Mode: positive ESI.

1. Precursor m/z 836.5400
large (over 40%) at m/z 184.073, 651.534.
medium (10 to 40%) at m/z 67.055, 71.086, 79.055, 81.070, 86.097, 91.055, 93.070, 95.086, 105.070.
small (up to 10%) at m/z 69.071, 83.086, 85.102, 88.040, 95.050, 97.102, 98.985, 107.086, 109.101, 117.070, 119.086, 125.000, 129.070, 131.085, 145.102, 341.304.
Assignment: Assigned ions: 95.086 C7H11+, 91.055 C7H7+, 67.055 C5H7+. phosphatidylserine; PS 40:6; C46H78NO10P; [M+H]+. Sum composition; the individual chains are not resolved. Observed at 3.6 min.

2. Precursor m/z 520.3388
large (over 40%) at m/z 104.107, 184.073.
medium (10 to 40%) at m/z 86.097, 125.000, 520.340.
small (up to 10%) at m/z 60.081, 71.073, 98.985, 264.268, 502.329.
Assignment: LPC 18:2, C26H50NO7P, [M+H]+; lysophosphatidylcholine by its class-specific fragments. Observed at 3.6 min.

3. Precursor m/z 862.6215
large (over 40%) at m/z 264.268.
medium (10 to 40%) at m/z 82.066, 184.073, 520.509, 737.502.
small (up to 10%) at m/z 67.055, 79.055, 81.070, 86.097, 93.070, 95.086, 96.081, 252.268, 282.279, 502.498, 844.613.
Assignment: Tentative: Hex2Cer 18:1;O2/16:0 (C46H87NO13, [M+H]+). Double-bond positions are not determined. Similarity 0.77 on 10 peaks. Observed at 3.7 min.

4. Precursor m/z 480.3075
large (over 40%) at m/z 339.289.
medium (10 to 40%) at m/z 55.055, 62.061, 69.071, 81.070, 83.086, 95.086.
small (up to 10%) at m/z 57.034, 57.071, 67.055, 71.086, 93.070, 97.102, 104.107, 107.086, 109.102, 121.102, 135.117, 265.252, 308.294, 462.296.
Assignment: Assigned ions: 339.289 C21H39O3+, 83.086 C6H11+, 69.071 C5H9+. [M+H]+ of LPE 18:1, C23H46NO7P (rule-based lipid annotation). Observed at 3.5 min.

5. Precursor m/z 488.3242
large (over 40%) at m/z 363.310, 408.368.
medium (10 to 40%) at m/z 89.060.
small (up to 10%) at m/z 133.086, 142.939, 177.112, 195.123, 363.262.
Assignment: No confident match or formula. Observed at 3.8 min.

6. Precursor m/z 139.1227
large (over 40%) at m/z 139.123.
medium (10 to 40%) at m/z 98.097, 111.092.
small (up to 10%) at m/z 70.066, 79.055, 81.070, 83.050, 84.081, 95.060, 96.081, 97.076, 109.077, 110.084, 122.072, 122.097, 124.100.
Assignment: Ion formula C8H15N2+; adduct and structure open. Confidence 0.98. Observed at 3.7 min.

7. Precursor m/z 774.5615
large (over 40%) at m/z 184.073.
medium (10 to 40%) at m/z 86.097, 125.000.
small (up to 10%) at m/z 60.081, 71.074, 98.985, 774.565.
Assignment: Ion formula C42H81NO9P+; adduct and structure open. Likely class: Glycerophospholipids. Confidence 0.95. Observed at 3.6 min.

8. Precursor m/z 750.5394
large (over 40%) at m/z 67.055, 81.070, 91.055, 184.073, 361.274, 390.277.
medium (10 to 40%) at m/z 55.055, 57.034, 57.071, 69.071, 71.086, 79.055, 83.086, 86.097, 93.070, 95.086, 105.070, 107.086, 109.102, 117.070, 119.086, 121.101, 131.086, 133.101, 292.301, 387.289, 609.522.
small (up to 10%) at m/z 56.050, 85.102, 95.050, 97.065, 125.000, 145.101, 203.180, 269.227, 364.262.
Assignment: Fragment formulas: 390.277 C20H41NO4P+, 361.274 C23H37O3+, 184.073 C5H15NO4P+, 91.055 C7H7+, 81.070 C6H9+, 67.055 C5H7+. Ion formula C43H77NO7P+; adduct and structure open. Likely class: Glycerophospholipids. Confidence 1.00. Observed at 3.8 min.

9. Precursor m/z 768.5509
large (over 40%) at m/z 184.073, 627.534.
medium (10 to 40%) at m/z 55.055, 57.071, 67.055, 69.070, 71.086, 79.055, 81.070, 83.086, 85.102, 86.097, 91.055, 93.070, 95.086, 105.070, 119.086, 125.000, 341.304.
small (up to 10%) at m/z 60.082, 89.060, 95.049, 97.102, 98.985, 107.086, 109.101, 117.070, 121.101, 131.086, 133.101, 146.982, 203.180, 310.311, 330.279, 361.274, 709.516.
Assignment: Fragment formulas: 627.534 C41H71O4+, 341.304 C21H41O3+, 184.073 C5H15NO4P+, 57.071 C4H9+. Ion formula C43H79NO8P+; adduct and structure open. Likely class: Glycerophospholipids. Confidence 0.99. Observed at 3.6 min.

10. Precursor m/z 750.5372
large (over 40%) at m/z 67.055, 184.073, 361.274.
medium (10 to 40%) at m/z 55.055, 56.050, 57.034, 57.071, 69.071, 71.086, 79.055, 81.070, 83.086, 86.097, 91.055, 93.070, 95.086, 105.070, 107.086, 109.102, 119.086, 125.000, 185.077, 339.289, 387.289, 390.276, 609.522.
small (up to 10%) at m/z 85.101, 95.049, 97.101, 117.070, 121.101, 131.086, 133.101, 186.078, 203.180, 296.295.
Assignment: Fragments: 361.274 C23H37O3+, 184.073 C5H15NO4P+, 67.055 C5H7+. Ion formula C43H77NO7P+; adduct and structure open. Likely class: Glycerophospholipids. Confidence 1.00. Observed at 3.6 min.

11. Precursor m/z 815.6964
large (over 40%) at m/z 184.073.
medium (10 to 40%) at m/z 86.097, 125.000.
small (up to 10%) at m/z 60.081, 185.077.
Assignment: SM 42:1;O2, C47H95N2O6P, [M+H]+; sphingomyelin by its class-specific fragments. Observed at 3.8 min.

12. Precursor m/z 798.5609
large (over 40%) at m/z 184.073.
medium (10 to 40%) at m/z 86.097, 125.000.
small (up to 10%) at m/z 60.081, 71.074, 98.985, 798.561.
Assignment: Peaks explained: 184.073 C5H15NO4P+, 125.000 C2H6O4P+, 86.097 C5H12N+, 60.081 C3H10N+. Lipid PC 36:4;O (C44H80NO9P, [M+H]+); chains and positions are not fixed. Confidence 0.95. Observed at 3.5 min.

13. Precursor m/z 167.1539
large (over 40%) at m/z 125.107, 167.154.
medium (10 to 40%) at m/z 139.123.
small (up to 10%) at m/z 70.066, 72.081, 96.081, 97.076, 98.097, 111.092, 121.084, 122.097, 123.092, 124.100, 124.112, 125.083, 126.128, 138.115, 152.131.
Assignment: Peaks explained: 139.123 C8H15N2+, 125.107 C7H13N2+, 123.092 C7H11N2+, 70.066 C4H8N+. Ion formula C10H19N2+; adduct and structure open. Confidence 0.99. Observed at 3.7 min.

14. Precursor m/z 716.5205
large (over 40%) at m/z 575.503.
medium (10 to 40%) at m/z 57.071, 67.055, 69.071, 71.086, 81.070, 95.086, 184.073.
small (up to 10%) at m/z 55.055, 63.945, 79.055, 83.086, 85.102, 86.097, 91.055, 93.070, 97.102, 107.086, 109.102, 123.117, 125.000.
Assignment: Ion formula C39H75NO8P+; adduct and structure open. Likely class: Glycerophospholipids. Confidence 1.00. Observed at 3.8 min.

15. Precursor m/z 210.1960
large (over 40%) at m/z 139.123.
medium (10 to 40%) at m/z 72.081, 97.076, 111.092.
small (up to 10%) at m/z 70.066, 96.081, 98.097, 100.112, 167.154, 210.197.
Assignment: Ion formula C12H24N3+; adduct and structure open. Confidence 0.98. Observed at 3.7 min.

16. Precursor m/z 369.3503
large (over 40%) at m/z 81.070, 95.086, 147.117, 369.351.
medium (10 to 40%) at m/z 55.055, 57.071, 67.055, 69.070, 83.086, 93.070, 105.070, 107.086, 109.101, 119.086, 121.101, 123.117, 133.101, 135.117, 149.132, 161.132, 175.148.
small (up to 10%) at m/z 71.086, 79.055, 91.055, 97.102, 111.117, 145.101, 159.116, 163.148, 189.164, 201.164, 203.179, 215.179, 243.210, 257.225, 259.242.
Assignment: Assigned ions: 147.117 C11H15+, 109.101 C8H13+, 95.086 C7H11+, 81.070 C6H9+. Ion formula C27H45+; adduct and structure open. Likely class: Steroids and steroid derivatives. Confidence 1.00. Observed at 3.7 min.

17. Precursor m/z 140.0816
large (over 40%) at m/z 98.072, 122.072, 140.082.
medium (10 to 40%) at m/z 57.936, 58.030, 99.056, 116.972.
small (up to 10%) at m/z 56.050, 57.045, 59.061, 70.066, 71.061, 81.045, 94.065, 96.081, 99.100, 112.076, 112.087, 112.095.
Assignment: Fragments: 122.072 C6H8N3+, 99.056 C4H7N2O+, 98.072 C4H8N3+, 58.030 C2H4NO+. Ion formula C6H10N3O+; adduct and structure open. Confidence 0.99. Observed at 3.5 min.

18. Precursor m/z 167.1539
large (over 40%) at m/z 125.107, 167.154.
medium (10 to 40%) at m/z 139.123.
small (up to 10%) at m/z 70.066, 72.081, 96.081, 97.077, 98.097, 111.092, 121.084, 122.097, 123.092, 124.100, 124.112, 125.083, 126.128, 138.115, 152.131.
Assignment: Ion formula C10H19N2+; adduct and structure open. Confidence 0.99. Observed at 3.5 min.

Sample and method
Sample origin: Golden Syrian hamster
Mass spectrometer: Q Exactive Plus
Health: infected with Leishmania donovani
Method: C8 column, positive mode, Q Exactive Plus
Material: spleen
Treatment: no antibiotics
Data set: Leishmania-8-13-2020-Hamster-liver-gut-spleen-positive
